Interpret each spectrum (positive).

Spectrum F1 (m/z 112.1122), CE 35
{67.0550 | 64 C5H7+ loss of C2H7N / 93.0707 | 12 / 95.0609 | 181 / 95.0860 | 587 C7H11+ loss of NH3 / 97.0891 | 9 / 112.1124 | 999 precursor}
Interpretation: Composition C7H14N+; not identified further. (p = 1.00). It comes off at 19.2 min.

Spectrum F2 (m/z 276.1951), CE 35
{57.0686 | 15 / 57.0709 | 80 C4H9+ / 65.0756 | 17 / 75.9471 | 17 / 79.0350 | 21 / 163.1124 | 21 / 164.0697 | 24 / 177.1276 | 90 C12H17O+ loss of C5H9NO / 178.1234 | 23 / 233.1902 | 155 C16H25O+ loss of HNCO / 234.1616 | 41 / 234.1853 | 999 C15H24NO+ loss of C2H2O}
Interpretation: Composition C17H26NO2+; not identified further. (p = 0.99). It comes off at 19.2 min.

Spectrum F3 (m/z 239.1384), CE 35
{89.0604 | 53 / 146.9818 | 48 / 160.1626 | 44 / 165.1389 | 219 C10H17N2+ loss of C2H2O3 / 166.1231 | 94 C10H16NO+ loss of C2H3NO2 / 193.1337 | 999 C11H17N2O+ loss of CH2O2 / 206.1750 | 44 / 212.1288 | 184 C11H18NO3+ loss of HCN / 239.1380 | 215 precursor}
Interpretation: Composition C12H19N2O3+; not identified further. (p = 0.98). It comes off at 19.1 min.
Structure candidates for C12H18N2O3 [M+H]+, most likely first: O=C(O)C1C2CNCC(C2)C2CCCC(=O)N21 0.04; 2-amino-6-(2-formyl-5-methylpyrrol-1-yl)hexanoic acid, Cc1ccc(C=O)n1CCCCC(N)C(=O)O (in silico) 0.04; O=C(O)C1CC2(CN1)CC1(CCCC1)NC2=O 0.03; other 0.89

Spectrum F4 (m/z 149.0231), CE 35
{65.0392 | 24 C5H5+ loss of C3O3 / 71.9008 | 23 / 83.8835 | 23 / 121.0287 | 190 C7H5O2+ loss of CO / 121.0386 | 39 / 131.0493 | 30 / 144.8842 | 37 / 149.0234 | 999 precursor}
Interpretation: Composition C8H5O3+; not identified further. (p = 1.00). It comes off at 19.4 min.

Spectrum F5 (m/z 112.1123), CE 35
{67.0550 | 52 C5H7+ loss of C2H7N / 70.0658 | 8 / 93.0704 | 17 / 95.0609 | 133 / 95.0860 | 600 C7H11+ loss of NH3 / 97.0892 | 8 / 112.1124 | 999 precursor}
Interpretation: Composition C7H14N+; not identified further. (p = 1.00). It comes off at 18.8 min.

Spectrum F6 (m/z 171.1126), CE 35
{62.9233 | 10 / 72.0450 | 87 C3H6NO+ loss of C5H9NO / 83.0861 | 27 C6H11+ loss of C2H4N2O2 / 89.0713 | 118 C3H9N2O+ loss of C5H6O / 91.9656 | 10 / 114.0915 | 25 / 125.1075 | 645 C7H13N2+ loss of CH2O2 / 126.0916 | 34 C7H12NO+ loss of CH3NO / 142.0867 | 17 / 154.0867 | 40 C8H12NO2+ loss of NH3 / 171.1128 | 999 precursor}
Interpretation: Composition C8H15N2O2+; not identified further. (p = 0.99). It comes off at 19.2 min.

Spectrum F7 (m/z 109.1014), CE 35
{67.0550 | 881 C5H7+ loss of C3H6 / 79.0552 | 128 C6H7+ loss of C2H6 / 81.0707 | 406 C6H9+ loss of C2H4 / 101.9969 | 127 / 109.1014 | 999 precursor}
Interpretation: Composition C8H13+; not identified further. (p = 1.00). It comes off at 19.3 min.

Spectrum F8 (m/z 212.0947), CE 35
{58.0660 | 11 C3H8N+ loss of C4H10O4S / 72.0814 | 43 C4H10N+ loss of C3H8O4S / 90.0918 | 124 C4H12NO+ loss of C3H6O3S / 123.0112 | 89 C3H7O3S+ loss of C4H11NO / 168.0689 | 48 C5H14NO3S+ loss of C2H4O / 212.0950 | 999 precursor}
Interpretation: Composition C7H18NO4S+; not identified further. (p = 1.00). It comes off at 19.1 min.
Structure candidates for C7H17NO4S [M+H]+, most likely first: C[N+](C)(CCO)CCCS(=O)(=O)[O-] 0.30; other 0.70

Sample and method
Organism: Homo sapiens
Instrument: Thermo Q Exactive Orbitrap
Material: primary NK cells from blood
Treatment: IL-2 and IL-15 stimulation
Time: day 3
Study: Primary human and mouse NK cell metabolomics
